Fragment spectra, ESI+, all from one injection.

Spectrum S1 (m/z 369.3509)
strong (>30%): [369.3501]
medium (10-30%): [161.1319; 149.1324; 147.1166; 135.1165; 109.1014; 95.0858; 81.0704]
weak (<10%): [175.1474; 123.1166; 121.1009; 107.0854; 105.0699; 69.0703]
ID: Ion formula C27H45+; adduct and structure open. Estimated probability 1.00. RT 1139 s.
Peak formulas, by exact mass: 69.0703 = C5H9+; 81.0704 = C6H9+; 95.0858 = C7H11+; 105.0699 = C8H9+; 107.0854 = C8H11+; 109.1014 = C8H13+; 121.1009 = C9H13+; 123.1166 = C9H15+; 135.1165 = C10H15+; 147.1166 = C11H15+; 149.1324 = C11H17+; 161.1319 = C12H17+; 175.1474 = C13H19+; 369.3501 = C27H45+ precursor
Ranked candidates: Cholestan-3-One, CC(C)CCCC(C)C1CCC2C3CCC4CC(=O)CCC4(C)C3CCC12C as [M+H-H2O]+ (0.18); 5-beta-cholestan-3-beta,6-beta-diol, CC(C)CCCC(C)C1CCC2C3CC(O)C4CC(O)CCC4(C)C3CCC12C as [M+H-2H2O]+ (0.07); 5beta-cholestane-3alpha,7alpha-diol, CC(C)CCCC(C)C1CCC2C3C(O)CC4CC(O)CCC4(C)C3CCC12C as [M+H-2H2O]+ (0.06); 5alpha-Hydroxycholesterol, CC(C)CCCC(C)C1CCC2C3CCC4(O)CC(O)CCC4(C)C3CCC12C as [M+H-2H2O]+ (0.06); CC(C)CCCC(C)C1CCC2C3CCC4CC(O)CC(O)C4(C)C3CCC12C as [M+H-2H2O]+ (0.05); not listed (0.58)

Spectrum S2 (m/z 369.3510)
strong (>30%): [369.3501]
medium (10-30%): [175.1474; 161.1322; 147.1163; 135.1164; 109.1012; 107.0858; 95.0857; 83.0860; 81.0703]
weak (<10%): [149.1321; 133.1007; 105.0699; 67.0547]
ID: Ion formula C27H45+; adduct and structure open. Estimated probability 1.00. RT 1152 s.
Peak formulas, by exact mass: 67.0547 = C5H7+; 81.0703 = C6H9+; 83.0860 = C6H11+; 95.0857 = C7H11+; 105.0699 = C8H9+; 107.0858 = C8H11+; 109.1012 = C8H13+; 133.1007 = C10H13+; 135.1164 = C10H15+; 147.1163 = C11H15+; 149.1321 = C11H17+; 161.1322 = C12H17+; 369.3501 = C27H45+ precursor

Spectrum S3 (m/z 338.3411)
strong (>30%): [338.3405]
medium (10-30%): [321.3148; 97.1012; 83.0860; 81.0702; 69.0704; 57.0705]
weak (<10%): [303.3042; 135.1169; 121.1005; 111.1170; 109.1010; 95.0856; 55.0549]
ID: C22H43NO, [M+H]+: FA 22:1 amide or an isomer (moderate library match). The chain is known only by its carbons and double bonds. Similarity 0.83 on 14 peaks. RT 1154 s.
Peak formulas, by exact mass: 55.0549 = C4H7+; 57.0705 = C4H9+; 69.0704 = C5H9+; 81.0702 = C6H9+; 83.0860 = C6H11+; 95.0856 = C7H11+; 97.1012 = C7H13+; 109.1010 = C8H13+; 111.1170 = C8H15+; 121.1005 = C9H13+; 135.1169 = C10H15+; 303.3042 = C22H39+ (H2O + NH3 lost); 321.3148 = C22H41O+ (NH3 lost); 338.3405 = C22H44NO+ precursor

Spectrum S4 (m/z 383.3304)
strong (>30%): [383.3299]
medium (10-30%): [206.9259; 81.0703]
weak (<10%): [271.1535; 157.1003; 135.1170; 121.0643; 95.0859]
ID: Ion formula C27H43O+; adduct and structure open. Estimated probability 0.91. RT 1159 s.
Peak formulas, by exact mass: 81.0703 = C6H9+; 95.0859 = C7H11+; 121.0643 = C8H9O+; 135.1170 = C10H15+; 383.3299 = C27H43O+ precursor
Ranked candidates for C27H42O [M+H]+: 3,5-cholestadien-7-one, CC(C)CCCC(C)C1CCC2C3C(=O)C=C4C=CCCC4(C)C3CCC12C (0.22); CC(C)CCCC(C)C1CCC2C3C(C=O)=C4C=CCCC4(C)C3CCC12C (0.09); CC(C)CCCC(C)C1CCC2C3CCC4=CC=CC(=O)C4(C)C3CCC12C (0.06); CC(C)CCCC(C)C1CCC2C3CC(=O)C4=CC=CCC4(C)C3CCC12C (0.05); CC(C)CCCC(C)C1CCC2C3CC=C4C(=O)C=CCC4(C)C3CCC12C (0.05); not listed (0.53)

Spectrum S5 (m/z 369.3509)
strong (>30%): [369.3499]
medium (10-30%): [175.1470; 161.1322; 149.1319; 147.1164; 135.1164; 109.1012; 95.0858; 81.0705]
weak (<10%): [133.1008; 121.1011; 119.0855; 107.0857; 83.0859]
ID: Ion formula C27H45+; adduct and structure open. Likely class: Steroids and steroid derivatives. Estimated probability 1.00. RT 1164 s.
Peak formulas, by exact mass: 81.0705 = C6H9+; 83.0859 = C6H11+; 95.0858 = C7H11+; 107.0857 = C8H11+; 109.1012 = C8H13+; 119.0855 = C9H11+; 121.1011 = C9H13+; 133.1008 = C10H13+; 135.1164 = C10H15+; 147.1164 = C11H15+; 149.1319 = C11H17+; 161.1322 = C12H17+; 369.3499 = C27H45+ precursor

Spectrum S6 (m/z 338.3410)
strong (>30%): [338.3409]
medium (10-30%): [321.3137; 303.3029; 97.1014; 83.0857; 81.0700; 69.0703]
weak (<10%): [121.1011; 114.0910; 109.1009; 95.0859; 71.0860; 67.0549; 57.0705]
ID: Lipid FA 22:1 amide (C22H43NO, [M+H]+); chains and positions are not fixed. Estimated probability 0.96. RT 1166 s.
Peak formulas, by exact mass: 57.0705 = C4H9+; 67.0549 = C5H7+; 69.0703 = C5H9+; 71.0860 = C5H11+; 81.0700 = C6H9+; 83.0857 = C6H11+; 95.0859 = C7H11+; 97.1014 = C7H13+; 109.1009 = C8H13+; 114.0910 = C6H12NO+; 121.1011 = C9H13+; 338.3409 = C22H44NO+ precursor

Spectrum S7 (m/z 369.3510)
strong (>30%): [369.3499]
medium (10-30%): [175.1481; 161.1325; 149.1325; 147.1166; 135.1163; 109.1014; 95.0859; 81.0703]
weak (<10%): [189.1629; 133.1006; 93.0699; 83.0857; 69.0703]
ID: Ion formula C27H45+; adduct and structure open. Likely class: Steroids and steroid derivatives. Estimated probability 1.00. RT 1177 s.
Peak formulas, by exact mass: 69.0703 = C5H9+; 81.0703 = C6H9+; 83.0857 = C6H11+; 93.0699 = C7H9+; 95.0859 = C7H11+; 109.1014 = C8H13+; 133.1006 = C10H13+; 135.1163 = C10H15+; 147.1166 = C11H15+; 149.1325 = C11H17+; 161.1325 = C12H17+; 175.1481 = C13H19+; 369.3499 = C27H45+ precursor

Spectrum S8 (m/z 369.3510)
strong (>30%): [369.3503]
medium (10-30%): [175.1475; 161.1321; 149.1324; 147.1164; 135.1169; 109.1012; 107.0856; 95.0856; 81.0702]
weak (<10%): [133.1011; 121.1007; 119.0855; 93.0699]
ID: Ion formula C27H45+; adduct and structure open. Estimated probability 1.00. RT 1190 s.
Peak formulas, by exact mass: 81.0702 = C6H9+; 93.0699 = C7H9+; 95.0856 = C7H11+; 107.0856 = C8H11+; 109.1012 = C8H13+; 119.0855 = C9H11+; 121.1007 = C9H13+; 133.1011 = C10H13+; 135.1169 = C10H15+; 147.1164 = C11H15+; 149.1324 = C11H17+; 161.1321 = C12H17+; 175.1475 = C13H19+; 369.3503 = C27H45+ precursor

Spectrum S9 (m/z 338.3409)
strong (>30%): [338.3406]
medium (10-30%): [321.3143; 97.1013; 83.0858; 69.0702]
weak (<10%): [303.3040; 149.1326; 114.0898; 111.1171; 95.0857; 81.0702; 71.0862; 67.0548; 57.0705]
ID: C22H43NO, [M+H]+: FA 22:1 amide or an isomer (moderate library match). Double-bond position and branching are not determined. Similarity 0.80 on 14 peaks. RT 1193 s.
Peak formulas, by exact mass: 57.0705 = C4H9+; 69.0702 = C5H9+; 71.0862 = C5H11+; 81.0702 = C6H9+; 83.0858 = C6H11+; 95.0857 = C7H11+; 97.1013 = C7H13+; 111.1171 = C8H15+; 149.1326 = C11H17+; 303.3040 = C22H39+ (H2O + NH3 lost); 321.3143 = C22H41O+ (NH3 lost); 338.3406 = C22H44NO+ precursor

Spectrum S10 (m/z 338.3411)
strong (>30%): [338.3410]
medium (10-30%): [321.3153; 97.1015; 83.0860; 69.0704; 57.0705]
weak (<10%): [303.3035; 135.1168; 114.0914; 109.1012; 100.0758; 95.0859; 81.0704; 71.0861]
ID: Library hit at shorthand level: FA 22:1 amide | C22H43NO | [M+H]+. Double-bond position and branching are not determined. RT 1206 s.
Peak formulas, by exact mass: 57.0705 = C4H9+; 69.0704 = C5H9+; 71.0861 = C5H11+; 81.0704 = C6H9+; 83.0860 = C6H11+; 95.0859 = C7H11+; 97.1015 = C7H13+; 100.0758 = C5H10NO+; 109.1012 = C8H13+; 114.0914 = C6H12NO+; 135.1168 = C10H15+; 321.3153 = C22H41O+ (NH3 lost); 338.3410 = C22H44NO+ precursor

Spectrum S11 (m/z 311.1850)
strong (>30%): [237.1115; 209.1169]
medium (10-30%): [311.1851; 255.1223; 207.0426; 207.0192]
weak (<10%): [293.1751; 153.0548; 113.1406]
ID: Ion C17H27O5+, likely [M+H]+ of C17H26O5; structure open. Estimated probability 0.82. RT 1233 s.
Peak formulas, by exact mass: 153.0548 = C8H9O3+; 209.1169 = C12H17O3+; 237.1115 = C13H17O4+ (C4H10O lost); 255.1223 = C13H19O5+ (C4H8 lost); 293.1751 = C17H25O4+ (H2O lost); 311.1851 = C17H27O5+ precursor

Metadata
Organism: Homo sapiens
Mass spectrometer: Q-Exactive HF
Sample: treatment: before mindfulness training (control); time: before training
Study: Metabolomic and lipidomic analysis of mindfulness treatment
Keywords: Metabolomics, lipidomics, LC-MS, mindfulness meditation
